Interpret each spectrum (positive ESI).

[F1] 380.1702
{81.0341, 334} = C5H5O+;
{81.0704, 301} = C6H9+;
{88.0399, 295} = C3H6NO2+;
{93.0704, 485} = C7H9+;
{95.0861, 775} = C7H11+;
{123.0807, 999} = C8H11O+;
{138.0185, 322} = C6H4NO3+;
{232.0968, 415} = C13H14NO3+;
{261.1489, 383} = C16H21O3+;
{364.1726, 441}
Best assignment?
Ion formula C19H26NO7+; adduct and structure open. RT 696 s.

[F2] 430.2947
{76.0399, 332} = C2H6NO2+;
{158.0811, 216} = C7H12NO3+;
{199.1480, 187} = C15H19+;
{209.1324, 358} = C16H17+;
{213.1636, 207} = C16H21+;
{227.1431, 234} = C16H19O+;
{319.2418, 410} = C24H31+;
{337.2523, 702} = C24H33O+;
{412.2843, 999} = C26H38NO3+;
{430.2950, 157} = C26H40NO4+ (precursor)
Best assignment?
Ion formula C26H40NO4+; adduct and structure open. Class: Steroids and steroid derivatives. RT 661 s.

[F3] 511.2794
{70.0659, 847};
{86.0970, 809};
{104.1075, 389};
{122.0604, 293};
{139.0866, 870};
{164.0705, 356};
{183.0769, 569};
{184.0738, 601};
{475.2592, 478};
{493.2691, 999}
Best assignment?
Not annotated. RT 612 s.

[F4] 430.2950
{76.0399, 999} = C2H6NO2+;
{119.0857, 185} = C9H11+;
{147.1168, 279} = C11H15+;
{159.1168, 446} = C12H15+;
{161.1325, 337} = C12H17+;
{319.2419, 419} = C24H31+;
{337.2523, 739} = C24H33O+;
{355.2629, 469} = C24H35O2+;
{412.2844, 372} = C26H38NO3+;
{430.2949, 673} = C26H40NO4+ (precursor)
What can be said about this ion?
Ion formula C26H40NO4+; adduct and structure open. Class: Steroids and steroid derivatives. RT 633 s.

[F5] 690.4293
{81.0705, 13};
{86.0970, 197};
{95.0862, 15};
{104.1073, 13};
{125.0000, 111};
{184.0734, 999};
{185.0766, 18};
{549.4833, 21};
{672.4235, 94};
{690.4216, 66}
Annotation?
No confident match or formula. RT 704 s.

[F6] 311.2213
{71.0862, 185} = C5H11+;
{79.0549, 223} = C6H7+;
{81.0705, 459} = C6H9+;
{93.0704, 301} = C7H9+;
{95.0860, 331} = C7H11+;
{107.0859, 260} = C8H11+;
{109.1016, 308} = C8H13+;
{133.1013, 242} = C10H13+;
{275.2006, 614} = C18H27O2+;
{293.2108, 999} = C18H29O3+
What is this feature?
Ion formula C18H31O4+; adduct and structure open. RT 718 s.

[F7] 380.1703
{81.0705, 454} = C6H9+;
{93.0704, 503} = C7H9+;
{95.0861, 780} = C7H11+;
{123.0806, 762} = C8H11O+;
{138.0186, 734} = C6H4NO3+;
{138.0915, 438} = C8H12NO+;
{142.0863, 999} = C7H12NO2+;
{232.0968, 604} = C13H14NO3+;
{242.1023, 634} = C11H16NO5+;
{364.1743, 807}
Best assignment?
Ion formula C19H26NO7+; adduct and structure open. RT 644 s.

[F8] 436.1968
{70.0659, 107} = C4H8N+;
{81.0705, 167} = C6H9+;
{86.0970, 112} = C5H12N+;
{93.0705, 130} = C7H9+;
{120.0810, 250} = C8H10N+;
{121.0287, 999} = C7H5O2+;
{135.1171, 149} = C10H15+;
{153.1274, 284} = C10H17O+;
{184.0737, 100} = C9H12O4+•;
{336.2507, 159}
What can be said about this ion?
Ion formula C22H30NO8+; adduct and structure open. RT 618 s.

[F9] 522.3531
{70.0658, 29};
{71.0737, 28};
{81.0704, 23};
{86.0970, 390} = C5H12N+;
{104.1074, 919} = C5H14NO+;
{120.0812, 22};
{125.0000, 168} = C2H6O4P+;
{184.0734, 999} = C5H15NO4P+;
{504.3460, 100} = C26H51NO6P+;
{522.3597, 262} = C26H53NO7P+ (precursor)
Best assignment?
Lipid: LPC 18:1 (C26H52NO7P, [M+H]+). RT 628 s.

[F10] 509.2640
{100.0398, 493} = C4H6NO2+;
{104.1074, 775} = C5H14NO+;
{147.1168, 444} = C11H15+;
{267.1742, 412} = C19H23O+;
{350.1753, 348} = C22H24NO3+;
{390.2067, 387} = C25H28NO3+;
{418.2010, 999} = C26H28NO4+;
{436.2119, 544} = C26H30NO5+;
{491.2539, 641} = C29H35N2O5+;
{509.2617, 414} = C29H37N2O6+ (precursor)
Best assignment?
Ion formula C29H37N2O6+; adduct and structure open. RT 752 s.

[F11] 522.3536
{70.0658, 116} = C4H8N+;
{86.0970, 406} = C5H12N+;
{95.0860, 99} = C7H11+;
{104.1074, 869} = C5H14NO+;
{124.9997, 199} = C2H6O4P+;
{136.0621, 187};
{182.0813, 101} = C9H12NO3+;
{184.0735, 999} = C5H15NO4P+;
{367.1604, 135};
{504.3479, 98}
Identity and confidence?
Level 3: LPC 18:1 | C26H52NO7P | [M+H]+. RT 664 s.

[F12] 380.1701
{88.0399, 605} = C3H6NO2+;
{93.0704, 999} = C7H9+;
{95.0860, 458} = C7H11+;
{135.0805, 434} = C9H11O+;
{138.0186, 675} = C6H4NO3+;
{156.0291, 460} = C6H6NO4+;
{170.0449, 381} = C7H8NO4+;
{202.1073, 614} = C9H16NO4+;
{218.1176, 878} = C13H16NO2+;
{380.1680, 453} = C19H26NO7+ (precursor)
Best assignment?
Likely formula C19H25NO7 ([M+H]+, ion C19H26NO7+). RT 725 s.

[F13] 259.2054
{105.0703, 277} = C8H9+;
{119.0858, 258} = C9H11+;
{133.1013, 236} = C10H13+;
{145.1012, 316} = C11H13+;
{147.1169, 217} = C11H15+;
{159.1168, 304} = C12H15+;
{185.1326, 364} = C14H17+;
{201.1638, 652} = C15H21+;
{241.1950, 368} = C18H25+;
{259.2055, 999} = C18H27O+ (precursor)
What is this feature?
Ion formula C18H27O+; adduct and structure open. RT 687 s.

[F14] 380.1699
{88.0399, 360} = C3H6NO2+;
{93.0704, 999} = C7H9+;
{95.0860, 291} = C7H11+;
{135.0805, 449} = C9H11O+;
{138.0187, 447} = C6H4NO3+;
{156.0291, 313} = C6H6NO4+;
{202.1073, 441} = C9H16NO4+;
{218.1176, 815} = C13H16NO2+;
{362.1593, 297} = C19H24NO6+;
{380.1702, 545} = C19H26NO7+ (precursor)
Which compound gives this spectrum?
Likely formula C19H25NO7 ([M+H]+, ion C19H26NO7+). RT 751 s.

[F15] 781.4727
{83.0498, 500} = C5H7O+;
{85.0290, 999} = C4H5O2+;
{95.0860, 719} = C7H11+;
{109.1016, 493} = C8H13+;
{111.0444, 386} = C6H7O2+;
{121.1014, 376} = C9H13+;
{141.0183, 912} = C6H5O4+;
{203.1795, 437} = C15H23+;
{423.3619, 989} = C30H47O+;
{441.3728, 789} = C30H49O2+
What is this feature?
Likely formula C42H68O13 ([M+H]+, ion C42H69O13+). RT 741 s.

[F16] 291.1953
{81.0704, 189} = C6H9+;
{93.0703, 238} = C7H9+;
{95.0859, 232} = C7H11+;
{105.0702, 197} = C8H9+;
{107.0859, 246} = C8H11+;
{119.0857, 195} = C9H11+;
{133.1012, 236} = C10H13+;
{149.0961, 329} = C10H13O+;
{151.1117, 244} = C10H15O+;
{275.2004, 999}
Identity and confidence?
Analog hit: FA 18:2;O3 | [M+H-2H2O]+ | delta -2.0157 | -H2. That gives C18H27O3+. The formula is firmer than the structure. RT 628 s.

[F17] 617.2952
{86.0971, 29} = C5H12N+;
{95.0861, 25} = C7H11+;
{178.0837, 41} = C8H13NNaO2+;
{188.0683, 60} = C9H11NNaO2+;
{224.0892, 86} = C9H15NNaO4+;
{277.1517, 52};
{323.1577, 322};
{424.2216, 60} = C22H31N3NaO4+;
{470.2261, 386} = C23H33N3NaO6+;
{617.2947, 999} = C32H42N4NaO7+ (precursor)
Which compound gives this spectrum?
Likely formula C32H42N4O7 ([M+Na]+, ion C32H42N4NaO7+). Class: Carboxylic acids and derivatives. RT 677 s.

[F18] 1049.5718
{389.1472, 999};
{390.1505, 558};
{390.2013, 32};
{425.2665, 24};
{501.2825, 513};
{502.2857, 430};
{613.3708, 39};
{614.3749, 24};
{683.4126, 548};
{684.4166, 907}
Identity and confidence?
Unknown. RT 740 s.

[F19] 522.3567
{70.0653, 35};
{71.0731, 20};
{81.0699, 30};
{86.0970, 364} = C5H12N+;
{104.1074, 835} = C5H14NO+;
{120.0809, 39};
{125.0001, 170} = C2H6O4P+;
{184.0734, 999} = C5H15NO4P+;
{504.3467, 79} = C26H51NO6P+;
{522.3554, 265} = C26H53NO7P+ (precursor)
What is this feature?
Level 3: LPC 18:1 | C26H52NO7P | [M+H]+. The chain is known only by its carbons and double bonds. RT 617 s.

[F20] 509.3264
{83.0498, 828} = C5H7O+;
{93.0704, 730} = C7H9+;
{95.0860, 798} = C7H11+;
{107.0859, 999} = C8H11+;
{119.0858, 801} = C9H11+;
{121.1014, 702} = C9H13+;
{123.0807, 670} = C8H11O+;
{133.1012, 674} = C10H13+;
{187.1118, 710};
{509.3240, 777} = C32H45O5+ (precursor)
Identity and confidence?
Level 3: related to the [M+H]+ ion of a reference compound, C#CCOC(=O)C1(C)CCC2(C)CCC3(C)C(=C2C1)CC(=O)C1C2(C)CCC(OC(C)=O)C(C)(C)C2CCC13C, with -C3H6 (-42.0470 Da). So [M+H]+ of C32H44O5. The formula is firmer than the structure. RT 736 s.

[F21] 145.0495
{71.0498, 287} = C4H7O+;
{81.0341, 104} = C5H5O+;
{85.0290, 107} = C4H5O2+;
{97.0288, 50} = C5H5O2+;
{99.0445, 999} = C5H7O2+;
{105.0703, 62};
{117.0702, 81};
{121.9664, 639};
{127.0391, 244} = C6H7O3+;
{145.0496, 256} = C6H9O4+ (precursor)
Identity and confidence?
Ion formula C6H9O4+; adduct and structure open. RT 678 s.

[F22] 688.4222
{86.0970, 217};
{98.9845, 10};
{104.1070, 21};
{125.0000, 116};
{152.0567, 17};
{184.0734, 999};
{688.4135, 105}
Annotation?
Unassigned. RT 710 s.

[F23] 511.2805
{70.0658, 299} = C4H8N+;
{86.0970, 288};
{122.0603, 262} = C7H8NO+;
{139.0867, 710} = C7H11N2O+;
{164.0705, 309} = C9H10NO2+;
{181.0973, 230} = C9H13N2O2+;
{183.0766, 527} = C8H11N2O3+;
{475.2593, 351} = C29H35N2O4+;
{493.2699, 999} = C29H37N2O5+;
{511.2789, 773} = C29H39N2O6+ (precursor)
What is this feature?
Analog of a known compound (CC(=O)C1C(C)CC2C1C=CC1C3CC=CC(=O)NCCCc4[nH]c(O)c(c4O)C(=O)C=CC3CC12); mass difference +18.0106, +H2O. That gives C29H39N2O6+. Treat the relationship as a lead only. RT 610 s.

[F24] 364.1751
{138.0549, 88} = C7H8NO2+;
{152.0342, 156} = C7H6NO3+;
{170.0447, 999} = C7H8NO4+;
{180.0655, 121} = C9H10NO3+;
{204.0654, 113} = C11H10NO3+;
{222.0760, 279} = C11H12NO4+;
{230.1174, 174} = C14H16NO2+;
{248.1280, 800} = C14H18NO3+;
{250.0708, 126} = C12H12NO5+;
{328.1541, 140} = C19H22NO4+
Identity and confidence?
Likely formula C19H25NO6 ([M+H]+, ion C19H26NO6+). RT 729 s.

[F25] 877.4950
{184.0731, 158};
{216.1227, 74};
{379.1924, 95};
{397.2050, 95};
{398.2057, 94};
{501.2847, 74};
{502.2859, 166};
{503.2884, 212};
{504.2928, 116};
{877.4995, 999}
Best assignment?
Unknown. RT 736 s.

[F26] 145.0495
{71.0499, 302} = C4H7O+;
{81.0341, 112} = C5H5O+;
{85.0290, 89} = C4H5O2+;
{97.0289, 50} = C5H5O2+;
{99.0445, 999} = C5H7O2+;
{105.0702, 66};
{117.0702, 65};
{121.9664, 773};
{127.0392, 238} = C6H7O3+;
{145.0496, 234} = C6H9O4+ (precursor)
What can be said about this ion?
Ion formula C6H9O4+; adduct and structure open. RT 701 s.

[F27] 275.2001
{81.0705, 128} = C6H9+;
{91.0547, 218} = C7H7+;
{93.0704, 132} = C7H9+;
{105.0702, 336} = C8H9+;
{119.0857, 267} = C9H11+;
{133.1012, 269} = C10H13+;
{145.1012, 166} = C11H13+;
{147.1168, 238} = C11H15+;
{159.1168, 138} = C12H15+;
{275.2001, 999} = C18H27O2+ (precursor)
Identity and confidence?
Precursor ion composition C18H27O2+; no structure assigned. RT 641 s.

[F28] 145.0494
{71.0498, 271} = C4H7O+;
{81.0341, 111} = C5H5O+;
{85.0289, 106} = C4H5O2+;
{99.0445, 999} = C5H7O2+;
{105.0702, 95};
{117.0701, 141};
{121.9664, 643};
{127.0391, 249} = C6H7O3+;
{130.0780, 74};
{145.0495, 245} = C6H9O4+ (precursor)
What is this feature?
Ion formula C6H9O4+; adduct and structure open. RT 653 s.

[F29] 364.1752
{138.0551, 84} = C7H8NO2+;
{152.0341, 153} = C7H6NO3+;
{170.0448, 999} = C7H8NO4+;
{180.0655, 115} = C9H10NO3+;
{204.0655, 109} = C11H10NO3+;
{222.0760, 272} = C11H12NO4+;
{230.1175, 182} = C14H16NO2+;
{248.1280, 770} = C14H18NO3+;
{250.0708, 119} = C12H12NO5+;
{328.1542, 136} = C19H22NO4+
Annotation?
Ion formula C19H26NO6+; adduct and structure open. RT 753 s.

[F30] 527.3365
{83.0498, 719} = C5H7O+;
{93.0704, 703} = C7H9+;
{95.0860, 818} = C7H11+;
{105.0703, 646} = C8H9+;
{107.0859, 999} = C8H11+;
{119.0857, 666} = C9H11+;
{121.1014, 636} = C9H13+;
{123.0807, 768} = C8H11O+;
{133.1013, 772} = C10H13+;
{161.0961, 852} = C11H13O+
What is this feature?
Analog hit: Cucurbitacin IIb | CC(C)(O)CCC(=O)C(C)(O)C1C(O)CC2(C)C3CC=C4C(CC(O)C(O)C4(C)C)C3(C)C(=O)CC12C | [M+H-2H2O]+ | delta +42.0106 | +C2H2O. Ion formula C32H47O6+. The link is tentative. RT 733 s.

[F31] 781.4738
{83.0497, 538} = C5H7O+;
{85.0290, 993} = C4H5O2+;
{95.0860, 613} = C7H11+;
{107.0859, 397} = C8H11+;
{109.1016, 540} = C8H13+;
{111.0444, 422} = C6H7O2+;
{141.0183, 999} = C6H5O4+;
{203.1796, 461} = C15H23+;
{423.3620, 987} = C30H47O+;
{441.3727, 838} = C30H49O2+
Annotation?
Likely formula C42H68O13 ([M+H]+, ion C42H69O13+). RT 743 s.

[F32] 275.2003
{81.0705, 146} = C6H9+;
{91.0548, 219} = C7H7+;
{93.0704, 156} = C7H9+;
{105.0703, 359} = C8H9+;
{119.0858, 270} = C9H11+;
{131.0857, 129} = C10H11+;
{133.1013, 270} = C10H13+;
{147.1169, 169} = C11H15+;
{219.1744, 248} = C15H23O+;
{275.2006, 999} = C18H27O2+ (precursor)
What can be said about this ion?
Ion formula C18H27O2+; adduct and structure open. Class: Fatty Acyls. RT 722 s.

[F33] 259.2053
{105.0702, 511} = C8H9+;
{129.0183, 299};
{131.0855, 242} = C10H11+;
{145.1012, 328} = C11H13+;
{147.1167, 235} = C11H15+;
{159.1169, 257} = C12H15+;
{161.1324, 263} = C12H17+;
{189.1275, 515} = C13H17O+;
{241.1951, 332} = C18H25+;
{259.2056, 999} = C18H27O+ (precursor)
What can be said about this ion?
Ion formula C18H27O+; adduct and structure open. Class: Fatty Acyls. RT 746 s.

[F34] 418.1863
{70.0659, 535};
{81.0705, 413} = C6H9+;
{86.0971, 456};
{93.0704, 411} = C7H9+;
{102.0917, 492};
{107.0859, 311} = C8H11+;
{121.0287, 999} = C7H5O2+;
{135.1172, 283} = C10H15+;
{143.0857, 339} = C11H11+;
{199.1119, 636} = C14H15O+
What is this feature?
Ion formula C22H28NO7+; adduct and structure open. RT 617 s.

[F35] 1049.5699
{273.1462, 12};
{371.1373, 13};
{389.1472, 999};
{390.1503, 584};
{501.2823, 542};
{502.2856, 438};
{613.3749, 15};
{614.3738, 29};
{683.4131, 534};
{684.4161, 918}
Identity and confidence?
Not annotated. RT 737 s.

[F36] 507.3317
{145.1013, 307} = C11H13+;
{147.1169, 267} = C11H15+;
{173.1326, 287} = C13H17+;
{251.1794, 270} = C19H23+;
{269.1900, 332} = C19H25O+;
{287.2005, 999} = C19H27O2+;
{329.2109, 462} = C21H29O3+;
{347.2217, 549} = C21H31O4+;
{489.3197, 364};
{507.3292, 469} = C29H47O7+ (precursor)
What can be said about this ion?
Ion formula C29H47O7+; adduct and structure open. RT 718 s.

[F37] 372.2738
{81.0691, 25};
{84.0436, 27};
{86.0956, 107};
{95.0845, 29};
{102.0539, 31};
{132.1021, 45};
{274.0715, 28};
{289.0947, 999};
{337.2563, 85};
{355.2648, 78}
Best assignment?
No annotation. RT 631 s.

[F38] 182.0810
{70.0658, 150} = C4H8N+;
{80.0501, 80} = C5H6N+;
{123.0439, 68} = C7H7O2+;
{136.0759, 253} = C8H10NO+;
{136.1118, 98};
{140.0703, 75} = C7H10NO2+;
{154.0500, 87} = C7H8NO3+;
{154.0863, 97} = C8H12NO2+;
{164.0707, 262} = C9H10NO2+;
{182.0809, 999} = C9H12NO3+ (precursor)
Best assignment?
Ion formula C9H12NO3+; adduct and structure open. RT 608 s.

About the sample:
Mass spectrometer: Q Exactive
Sample metadata: run type: medium control; extract: methanol; medium: SY
Study: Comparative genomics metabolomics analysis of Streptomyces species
